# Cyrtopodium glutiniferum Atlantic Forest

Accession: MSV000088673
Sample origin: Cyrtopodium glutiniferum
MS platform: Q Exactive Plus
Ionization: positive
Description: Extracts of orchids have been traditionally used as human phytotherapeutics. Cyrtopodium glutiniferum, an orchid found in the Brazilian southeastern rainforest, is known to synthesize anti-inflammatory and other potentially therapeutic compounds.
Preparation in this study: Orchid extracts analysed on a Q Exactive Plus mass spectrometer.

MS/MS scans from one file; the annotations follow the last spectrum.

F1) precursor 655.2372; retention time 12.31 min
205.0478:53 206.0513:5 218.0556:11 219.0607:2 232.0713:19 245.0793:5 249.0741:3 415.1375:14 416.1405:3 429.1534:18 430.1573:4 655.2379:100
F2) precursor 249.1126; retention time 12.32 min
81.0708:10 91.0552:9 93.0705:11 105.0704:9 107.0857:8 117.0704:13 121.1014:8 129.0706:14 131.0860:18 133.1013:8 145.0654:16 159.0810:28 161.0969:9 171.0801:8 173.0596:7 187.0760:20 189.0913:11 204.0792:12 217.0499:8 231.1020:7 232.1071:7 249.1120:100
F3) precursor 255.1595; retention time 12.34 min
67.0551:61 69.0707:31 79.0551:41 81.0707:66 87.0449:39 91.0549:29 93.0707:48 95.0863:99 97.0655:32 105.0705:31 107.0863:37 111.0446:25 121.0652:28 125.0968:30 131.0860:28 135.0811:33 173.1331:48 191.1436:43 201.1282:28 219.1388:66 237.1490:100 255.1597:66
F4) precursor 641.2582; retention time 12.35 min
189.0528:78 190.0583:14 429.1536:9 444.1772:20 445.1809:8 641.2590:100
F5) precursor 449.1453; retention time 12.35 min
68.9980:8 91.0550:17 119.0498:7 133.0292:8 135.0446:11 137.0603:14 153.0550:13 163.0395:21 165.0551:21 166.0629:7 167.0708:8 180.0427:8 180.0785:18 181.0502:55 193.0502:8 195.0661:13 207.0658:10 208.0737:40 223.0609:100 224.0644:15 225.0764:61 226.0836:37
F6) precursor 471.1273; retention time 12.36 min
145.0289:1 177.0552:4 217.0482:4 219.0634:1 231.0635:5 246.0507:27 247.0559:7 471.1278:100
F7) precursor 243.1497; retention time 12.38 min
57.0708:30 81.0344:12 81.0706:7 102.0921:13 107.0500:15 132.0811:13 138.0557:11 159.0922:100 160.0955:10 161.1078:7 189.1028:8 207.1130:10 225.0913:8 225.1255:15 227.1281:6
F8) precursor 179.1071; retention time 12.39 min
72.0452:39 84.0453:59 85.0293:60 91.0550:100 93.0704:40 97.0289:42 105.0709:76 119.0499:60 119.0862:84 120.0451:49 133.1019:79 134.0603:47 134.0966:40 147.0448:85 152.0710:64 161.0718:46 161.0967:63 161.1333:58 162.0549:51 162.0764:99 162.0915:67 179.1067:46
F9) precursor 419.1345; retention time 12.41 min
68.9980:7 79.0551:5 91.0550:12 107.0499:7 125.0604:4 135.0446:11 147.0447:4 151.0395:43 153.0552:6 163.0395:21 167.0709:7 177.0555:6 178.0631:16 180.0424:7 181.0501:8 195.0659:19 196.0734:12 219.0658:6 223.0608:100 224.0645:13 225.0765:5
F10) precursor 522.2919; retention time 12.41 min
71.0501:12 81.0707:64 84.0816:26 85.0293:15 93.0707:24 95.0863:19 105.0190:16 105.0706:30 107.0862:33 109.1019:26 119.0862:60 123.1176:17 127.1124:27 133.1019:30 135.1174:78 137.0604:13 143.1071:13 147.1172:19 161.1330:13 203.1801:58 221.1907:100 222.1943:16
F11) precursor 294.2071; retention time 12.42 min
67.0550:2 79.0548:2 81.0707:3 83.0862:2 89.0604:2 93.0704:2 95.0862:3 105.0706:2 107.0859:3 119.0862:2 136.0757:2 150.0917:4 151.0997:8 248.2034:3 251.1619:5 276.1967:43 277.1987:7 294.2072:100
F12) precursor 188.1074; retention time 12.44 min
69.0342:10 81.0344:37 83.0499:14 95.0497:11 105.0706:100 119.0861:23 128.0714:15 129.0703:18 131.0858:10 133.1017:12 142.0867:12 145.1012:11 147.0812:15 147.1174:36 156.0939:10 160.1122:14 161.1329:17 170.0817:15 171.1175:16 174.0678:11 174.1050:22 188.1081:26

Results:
F1 (655.2372): Ion C32H40NaO13+, likely [M+Na]+ of C32H40O13; structure open.
Assigned peaks: 655.2379 C32H40NaO13+ precursor; 429.1534 C21H26NaO8+; 415.1375 C20H24NaO8+; 249.0741 C11H14NaO5+; 245.0793 C12H14NaO4+; 232.0713 C11H13NaO4+•; 218.0556 C10H11NaO4+•; 205.0478 C9H10NaO4+
Chance of each structure for C32H40O13 [M+Na]+: COc1cc(C(O)C(CO)Oc2c(OC)cc(C(O)C(CO)Oc3c(OC)cc(C=CCO)cc3OC)cc2OC)ccc1O (in silico) (8%); COc1cc(C(O)C(CO)Oc2c(OC)cc(C=CCO)cc2OC)ccc1OC(CO)C(O)c1cc(OC)c(O)c(OC)c1 (in silico) (3%); not listed (89%)
F2 (249.1126): Composition C14H17O4+; not identified further.
Assigned peaks: 249.1120 C14H17O4+ precursor; 231.1020 C14H15O3+ (loss of H2O); 204.0792 C12H12O3+•; 189.0913 C12H13O2+ (loss of C2H4O2); 187.0760 C12H11O2+ (loss of C2H6O2); 161.0969 C11H13O+ (loss of C3H4O3); 159.0810 C11H11O+ (loss of C3H6O3); 145.0654 C10H9O+ (loss of C4H8O3); 133.1013 C10H13+ (loss of C4H4O4); 131.0860 C10H11+ (loss of C4H6O4); 129.0706 C10H9+ (loss of C4H8O4); 121.1014 C9H13+ (loss of C5H4O4); 117.0704 C9H9+ (loss of C5H8O4); 107.0857 C8H11+ (loss of C6H6O4); 105.0704 C8H9+ (loss of C6H8O4); 93.0705 C7H9+ (loss of C7H8O4); 91.0552 C7H7+ (loss of C7H10O4); 81.0708 C6H9+ (loss of C8H8O4)
F3 (255.1595): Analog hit: FA 18:2;O3 | [M+H-H2O]+ | delta -56.0626 | -C4H8. That gives C14H23O4+. The formula is firmer than the structure.
Assigned peaks: 255.1597 C14H23O4+ precursor; 237.1490 C14H21O3+ (loss of H2O); 219.1388 C14H19O2+ (loss of 2 H2O); 201.1282 C14H17O+ (loss of 3 H2O); 173.1331 C13H17+ (loss of CH6O4); 135.0811 C9H11O+ (loss of C5H12O3); 131.0860 C10H11+ (loss of C4H12O4); 125.0968 C8H13O+ (loss of C6H10O3); 121.0652 C8H9O+ (loss of C6H14O3); 107.0863 C8H11+ (loss of C6H12O4); 105.0705 C8H9+ (loss of C6H14O4); 97.0655 C6H9O+ (loss of C8H14O3); 95.0863 C7H11+ (loss of C7H12O4); 93.0707 C7H9+ (loss of C7H14O4); 91.0549 C7H7+ (loss of C7H16O4); 81.0707 C6H9+ (loss of C8H14O4); 79.0551 C6H7+ (loss of C8H16O4); 69.0707 C5H9+ (loss of C9H14O4); 67.0551 C5H7+ (loss of C9H16O4)
F4 (641.2582): Ion C32H42NaO12+, likely [M+Na]+ of C32H42O12; structure open.
Assigned peaks: 641.2590 C32H42NaO12+ precursor; 444.1772 C22H29NaO8+•; 429.1536 C21H26NaO8+; 189.0528 C9H10NaO3+
Chance of each structure for C32H42O12 [M+Na]+: COc1cc(C(O)C(CO)Oc2c(OC)cc(CC(CO)C(CO)Cc3cc(OC)c(O)c(OC)c3)cc2OC)ccc1O (in silico) (19%); not listed (81%)
F5 (449.1453): Composition C22H25O10+; not identified further. Class: Organooxygen compounds.
Assigned peaks: 225.0764 C11H13O5+; 223.0609 C11H11O5+; 208.0737 C11H12O4+•; 207.0658 C11H11O4+; 195.0661 C10H11O4+; 193.0502 C10H9O4+; 181.0502 C9H9O4+; 180.0785 C10H12O3+•; 167.0708 C9H11O3+; 165.0551 C9H9O3+; 163.0395 C9H7O3+; 153.0550 C8H9O3+; 137.0603 C8H9O2+; 135.0446 C8H7O2+; 133.0292 C8H5O2+; 119.0498 C8H7O+; 91.0550 C7H7+; 68.9980 C3HO2+
F6 (471.1273): Ion C22H24NaO10+, likely [M+Na]+ of C22H24O10; structure open.
Assigned peaks: 471.1278 C22H24NaO10+ precursor; 246.0507 C11H11NaO5+•; 231.0635 C11H12NaO4+; 219.0634 C10H12NaO4+; 217.0482 C10H10NaO4+; 177.0552 C10H9O3+; 145.0289 C9H5O2+
F7 (243.1497): Composition C15H19N2O+; not identified further.
Assigned peaks: 189.1028 C11H13N2O+ (loss of C4H6); 161.1078 C10H13N2+ (loss of C5H6O); 159.0922 C10H11N2+ (loss of C5H8O); 132.0811 C9H10N+ (loss of C6H9NO); 107.0500 C7H7O+ (loss of C8H12N2); 102.0921 C5H12NO+ (loss of C10H7N); 81.0706 C6H9+ (loss of C9H10N2O); 81.0344 C5H5O+ (loss of C10H14N2); 57.0708 C4H9+ (loss of C11H10N2O)
F8 (179.1071): Composition C11H15O2+; not identified further. Possibly formed in the source.
Assigned peaks: 179.1067 C11H15O2+ precursor; 161.0967 C11H13O+ (loss of H2O); 133.1019 C10H13+ (loss of CH2O2); 119.0862 C9H11+ (loss of C2H4O2); 119.0499 C8H7O+ (loss of C3H8O); 105.0709 C8H9+ (loss of C3H6O2); 97.0289 C5H5O2+ (loss of C6H10); 93.0704 C7H9+ (loss of C4H6O2); 91.0550 C7H7+ (loss of C4H8O2); 85.0293 C4H5O2+ (loss of C7H10)
F9 (419.1345): Composition C21H23O9+; not identified further.
Assigned peaks: 225.0765 C11H13O5+ (loss of C10H10O4); 223.0608 C11H11O5+ (loss of C10H12O4); 219.0658 C12H11O4+; 196.0734 C10H12O4+•; 195.0659 C10H11O4+; 181.0501 C9H9O4+; 178.0631 C10H10O3+•; 177.0555 C10H9O3+; 167.0709 C9H11O3+; 163.0395 C9H7O3+; 153.0552 C8H9O3+; 151.0395 C8H7O3+; 147.0447 C9H7O2+; 135.0446 C8H7O2+; 125.0604 C7H9O2+; 107.0499 C7H7O+; 91.0550 C7H7+; 79.0551 C6H7+; 68.9980 C3HO2+
F10 (522.2919): Composition C24H44NO11+; not identified further.
Assigned peaks: 221.1907 C15H25O+; 203.1801 C15H23+; 161.1330 C12H17+; 147.1172 C11H15+; 143.1071 C8H15O2+; 137.0604 C8H9O2+; 135.1174 C10H15+; 133.1019 C10H13+; 127.1124 C8H15O+; 123.1176 C9H15+; 119.0862 C9H11+; 109.1019 C8H13+; 107.0862 C8H11+; 105.0706 C8H9+; 105.0190 C3H5O4+; 95.0863 C7H11+; 93.0707 C7H9+; 85.0293 C4H5O2+; 81.0707 C6H9+; 71.0501 C4H7O+
F11 (294.2071): Ion C17H28NO3+, likely [M+H]+ of C17H27NO3; structure open.
Assigned peaks: 294.2072 C17H28NO3+ precursor; 276.1967 C17H26NO2+ (loss of H2O); 151.0997 C9H13NO+•; 150.0917 C9H12NO+ (loss of C8H16O2); 136.0757 C8H10NO+ (loss of C9H18O2); 119.0862 C9H11+ (loss of C8H17NO3); 107.0859 C8H11+ (loss of C9H17NO3); 105.0706 C8H9+ (loss of C9H19NO3); 95.0862 C7H11+ (loss of C10H17NO3); 93.0704 C7H9+; 83.0862 C6H11+; 81.0707 C6H9+; 79.0548 C6H7+; 67.0550 C5H7+
F12 (188.1074): Composition C12H14NO+; not identified further.
Assigned peaks: 188.1081 C12H14NO+ precursor; 160.1122 C11H14N+ (loss of CO); 147.0812 C10H11O+ (loss of C2H3N); 145.1012 C11H13+ (loss of HNCO); 133.1017 C10H13+ (loss of C2HNO); 131.0858 C10H11+ (loss of C2H3NO); 129.0703 C10H9+ (loss of C2H5NO); 119.0861 C9H11+ (loss of C3H3NO); 105.0706 C8H9+ (loss of C4H5NO); 95.0497 C6H7O+ (loss of C6H7N); 83.0499 C5H7O+ (loss of C7H7N); 81.0344 C5H5O+ (loss of C7H9N); 69.0342 C4H5O+ (loss of C8H9N)
